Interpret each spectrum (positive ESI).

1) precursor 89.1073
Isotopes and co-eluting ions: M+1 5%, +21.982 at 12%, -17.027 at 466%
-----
72.0808 999 = C4H10N+ (NH3 lost)
72.0445 49
-----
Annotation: The ion is C4H13N2+. (p = 1.00). Retention time: 2.5 min. CE 40.
Structure candidates for C4H12N2 [M+H]+, most likely first: Putrescine, NCCCCN: 14% | 1,1-Dimethylethylenediamine, CN(C)CCN: 4% | N'-methylpropane-1,3-diamine, CNCCCN: 3% | none of these: 79%

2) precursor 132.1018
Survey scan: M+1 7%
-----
86.0964 999 = C5H12N+ (CH2O2 lost)
-----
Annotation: C6H14NO2+; most likely C6H13NO2 as [M+H]+. No structure assigned. (p = 0.96). Retention time: 2.6 min. CE 40.
Structure candidates for C6H13NO2 [M+H]+, most likely first: Norleucine, CCCCC(N)C(=O)O: 30% | Leucine, CC(C)CC(N)C(=O)O: 12% | none of these: 58%

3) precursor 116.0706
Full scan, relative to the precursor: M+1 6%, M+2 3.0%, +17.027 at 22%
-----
70.0652 999 = C4H8N+ (CH2O2 lost)
116.0707 280 = precursor
-----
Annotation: The ion is C5H10NO2+. Class: Carboxylic acids and derivatives. Possibly formed in the source. (p = 1.00). Retention time: 2.8 min. CE 40.

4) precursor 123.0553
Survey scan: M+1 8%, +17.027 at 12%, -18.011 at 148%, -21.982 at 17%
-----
123.0553 999 = precursor
80.0495 106 = C5H6N+ (HNCO lost)
106.0733 53
81.0700 45
95.0856 24
96.0446 20 = C5H6NO+ (HCN lost)
-----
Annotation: C6H7N2O+; most likely C6H6N2O as [M+H]+. No structure assigned. (p = 0.94). Retention time: 3.4 min. CE 40.
Structure candidates for C6H6N2O [M+H]+, most likely first: Nicotinamide, NC(=O)c1cccnc1: 30% | Isonicotinamide, NC(=O)c1ccncc1: 30% | none of these: 40%

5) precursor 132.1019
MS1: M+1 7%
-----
86.0965 999 = C5H12N+ (CH2O2 lost)
-----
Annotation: C6H14NO2+; most likely C6H13NO2 as [M+H]+. No structure assigned. (p = 0.90). Retention time: 3.5 min. CE 40.
Structure candidates for C6H13NO2 [M+H]+, most likely first: Norleucine, CCCCC(N)C(=O)O: 30% | Leucine, CC(C)CC(N)C(=O)O: 8% | none of these: 62%

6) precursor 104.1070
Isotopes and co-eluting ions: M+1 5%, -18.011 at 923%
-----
104.1070 999 = precursor
58.0654 676 = C3H8N+ (C2H6O lost)
60.0811 156 = C3H10N+ (C2H4O lost)
61.0108 87
87.0443 51
56.0496 45 = C3H6N+ (C2H8O lost)
87.0995 28
-----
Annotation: The ion is C5H14NO+. (p = 1.00). Retention time: 3.5 min. CE 40.

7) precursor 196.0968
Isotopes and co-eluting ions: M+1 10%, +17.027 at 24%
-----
136.0757 999 = C8H10NO+ (C2H4O2 lost)
137.0597 545 = C8H9O2+ (C2H5NO lost)
119.0493 204 = C8H7O+ (C2H7NO2 lost)
70.0651 152
136.1122 113
91.0545 111 = C7H7+ (C3H7NO3 lost)
112.0869 85
137.1155 71
147.0443 66 = C9H7O2+ (CH7NO lost)
179.0707 66 = C10H11O3+ (NH3 lost)
-----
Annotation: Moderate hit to Tyrosine methyl ester, COC(=O)C(N)Cc1ccc(O)cc1; C10H13NO3 as [M+H]+. The formula is firmer than the structure. Retention time: 3.6 min. CE 40.

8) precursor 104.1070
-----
104.1069 999 = precursor
58.0654 701 = C3H8N+ (C2H6O lost)
60.0811 177 = C3H10N+ (C2H4O lost)
87.0440 127
61.0108 113
56.0499 46 = C3H6N+ (C2H8O lost)
86.0598 37
-----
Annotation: The ion is C5H14NO+. (p = 1.00). Retention time: 4.9 min. CE 40.

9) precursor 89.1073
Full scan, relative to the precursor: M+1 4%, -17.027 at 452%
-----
72.0808 999 = C4H10N+ (NH3 lost)
-----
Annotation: C4H13N2+; most likely C4H12N2 as [M+H]+. No structure assigned. (p = 0.96). Retention time: 5.9 min. CE 40.
Structure candidates for C4H12N2 [M+H]+, most likely first: Putrescine, NCCCCN: 36% | none of these: 64%

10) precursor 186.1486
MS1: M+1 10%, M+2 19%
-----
72.0807 999 = C4H10N+ (C6H10O2 lost)
142.1226 900 = C8H16NO+ (C2H4O lost)
86.0964 893 = C5H12N+ (C5H8O2 lost)
100.0756 817 = C5H10NO+ (C5H10O lost)
102.0549 531 = C4H8NO2+ (C6H12 lost)
84.0807 406 = C5H10N+ (C5H10O2 lost)
56.0497 348 = C3H6N+ (C7H14O2 lost)
58.0653 324 = C3H8N+ (C7H12O2 lost)
76.0756 255 = C3H10NO+ (C7H10O lost)
125.0958 254 = C8H13O+ (C2H7NO lost)
173.0826 235
113.0623 201
-----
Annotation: The ion is C10H20NO2+. (p = 0.99). Retention time: 6.1 min. CE 40.

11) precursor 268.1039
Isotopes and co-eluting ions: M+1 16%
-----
136.0618 999 = C5H6N5+ (C5H8O4 lost)
-----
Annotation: Tentative composition C10H14N5O4+. (p = 0.75). Retention time: 6.7 min. CE 40.
Structure candidates for C10H13N5O4 [M+H]+, most likely first: 2-(hydroxymethyl)-5-(2-imino-1H-purin-9-yl)oxolane-3,4-diol, N=c1nc2c(c[nH]1)ncn2C1OC(CO)C(O)C1O: 14% | Adenosine, Nc1ncnc2c1ncn2C1OC(CO)C(O)C1O: 4% | 2-(6-aminopurin-9-yl)oxane-3,4,5-triol, Nc1ncnc2c1ncn2C1OCC(O)C(O)C1O: 4% | none of these: 78%

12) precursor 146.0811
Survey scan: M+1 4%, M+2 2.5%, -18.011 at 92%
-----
84.0808 999 = C5H10N+ (CH2O3 lost)
130.0863 230
84.0443 195 = C4H6NO+ (C2H6O2 lost)
130.0499 152 = C5H8NO3+ (CH4 lost)
72.0808 61 = C4H10N+ (C2H2O3 lost)
-----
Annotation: The ion is C6H12NO3+. (p = 1.00). Retention time: 6.7 min. CE 40.

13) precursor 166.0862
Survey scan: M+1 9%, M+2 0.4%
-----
120.0808 999 = C8H10N+ (CH2O2 lost)
103.0543 71 = C8H7+ (CH5NO2 lost)
-----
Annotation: The ion is C9H12NO2+. (p = 1.00). Retention time: 7.0 min. CE 40.

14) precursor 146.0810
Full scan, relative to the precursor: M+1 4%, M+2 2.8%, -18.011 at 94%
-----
84.0808 999 = C5H10N+ (CH2O3 lost)
72.0808 238 = C4H10N+ (C2H2O3 lost)
130.0863 238
130.0500 81 = C5H8NO3+ (CH4 lost)
84.0445 77 = C4H6NO+ (C2H6O2 lost)
73.0841 70
112.1122 49
-----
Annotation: C6H12NO3+; most likely C6H11NO3 as [M+H]+. No structure assigned. (p = 0.86). Retention time: 7.1 min. CE 40.

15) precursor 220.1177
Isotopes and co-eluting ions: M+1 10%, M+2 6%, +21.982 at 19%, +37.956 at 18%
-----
90.0550 999 = C3H8NO2+ (C6H10O3 lost)
124.0756 303 = C7H10NO+ (C2H8O4 lost)
98.0238 226 = C4H4NO2+ (C5H14O3 lost)
72.0443 213 = C3H6NO+ (C6H12O4 lost)
202.1076 187 = C9H16NO4+ (H2O lost)
184.0970 163 = C9H14NO3+ (2 H2O lost)
116.0342 159 = C4H6NO3+ (*C(=O)NCCC(=O)O)
85.0647 136 = C5H9O+ (C4H9NO4 lost)
142.0864 116 = C7H12NO2+ (C2H6O3 lost)
103.0751 102 = C5H11O2+ (*C(O)C(C)(C)CO)
174.1279 88
113.0598 61 = C6H9O2+ (C3H9NO3 lost)
95.0493 59 = C6H7O+ (C3H11NO4 lost)
174.1032 53
-----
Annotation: pantothenic acid, C9H17NO5, [M+H]+, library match (level 2). SMILES CC(C)(CO)C(O)C(=O)NCCC(=O)O. Retention time: 7.2 min. CE 40.

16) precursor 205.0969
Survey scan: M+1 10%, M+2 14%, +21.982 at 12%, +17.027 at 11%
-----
146.0601 999 = C9H8NO+ (C2H5NO lost)
188.0710 415 = C11H10NO2+ (NH3 lost)
118.0651 151 = C8H8N+ (C3H5NO2 lost)
144.0805 133 = C10H10N+ (CH3NO2 lost)
113.1156 110
72.0808 98
159.0914 95 = C10H11N2+ (CH2O2 lost)
130.1423 88
58.0653 77
132.0798 54
107.0490 48
180.1154 45
128.1083 43
87.0443 41
-----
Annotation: C11H12N2O2, [M+H]+: Tryptophan or an isomer (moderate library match). c12ccccc1c(CC(N)C(=O)O)c[nH]2 Could also be O=C(O)CNCc1c[nH]c2ccccc12. Retention time: 7.4 min. CE 40.

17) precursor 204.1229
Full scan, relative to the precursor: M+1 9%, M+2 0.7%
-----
85.0284 999 = C4H5O2+ (C5H13NO2 lost)
60.0810 110 = C3H10N+ (C6H8O4 lost)
204.1233 66 = precursor
145.0496 66 = C6H9O4+ (C3H9N lost)
112.1120 52 = C7H14N+ (C2H4O4 lost)
-----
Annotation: The ion is C9H18NO4+. (p = 1.00). Retention time: 8.6 min. CE 40.

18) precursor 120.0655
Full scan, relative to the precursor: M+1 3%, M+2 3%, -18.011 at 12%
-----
74.0601 999 = C3H8NO+ (CH2O2 lost)
56.0498 637 = C3H6N+ (CH2O2 + H2O lost)
102.0550 308 = C4H8NO2+ (H2O lost)
103.0542 253
72.0808 217
73.0840 85
93.0695 70
84.0445 67 = C4H6NO+ (2 H2O lost)
91.0539 54
-----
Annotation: C4H10NO3+; most likely C4H9NO3 as [M+H]+. No structure assigned. (p = 0.97). Retention time: 9.0 min. CE 40.
Structure candidates for C4H9NO3 [M+H]+, most likely first: threonine, CC(O)C(N)C(=O)O: 16% | none of these: 84%

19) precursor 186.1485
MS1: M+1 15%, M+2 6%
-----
72.0808 999 = C4H10N+ (C6H10O2 lost)
100.0756 801 = C5H10NO+ (C5H10O lost)
171.1485 208
86.0964 189 = C5H12N+ (C5H8O2 lost)
142.1227 150 = C8H16NO+ (C2H4O lost)
58.0654 132 = C3H8N+ (C7H12O2 lost)
84.0808 66 = C5H10N+ (C5H10O2 lost)
76.0756 65 = C3H10NO+ (C7H10O lost)
114.0911 64 = C6H12NO+ (C4H8O lost)
102.0552 62 = C4H8NO2+ (C6H12 lost)
112.1126 55 = C7H14N+ (C3H6O2 lost)
72.0444 55 = C3H6NO+ (C7H14O lost)
86.0601 51 = C4H8NO+ (C6H12O lost)
56.0499 51 = C3H6N+ (C7H14O2 lost)
-----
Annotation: The ion is C10H20NO2+. (p = 0.99). Retention time: 9.1 min. CE 40.

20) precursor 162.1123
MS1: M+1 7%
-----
162.1124 999 = precursor
103.0390 435 = C4H7O3+ (C3H9N lost)
60.0810 313 = C3H10N+ (C4H6O3 lost)
102.0913 114 = C5H12NO+ (C2H4O2 lost)
85.0283 106 = C4H5O2+ (C3H11NO lost)
127.9730 26
82.1113 23
89.0485 22
57.0118 21
76.9255 19
-----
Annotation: The ion is C7H16NO3+. (p = 1.00). Retention time: 10.0 min. CE 40.

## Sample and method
Species: Mus musculus
Instrument: Thermo Q Exactive Orbitrap
Study design: Untargeted metabolomics of mouse tumor antigen-specific OT-1 T cells with chronic ATF4 expression, comparing two genotypes with four biological replicates each. The study examines how sustained ATF4 activity alters T cell mitochondrial and TCA cycle metabolism.
Extract: 80% methanol
Material: T cells
Sample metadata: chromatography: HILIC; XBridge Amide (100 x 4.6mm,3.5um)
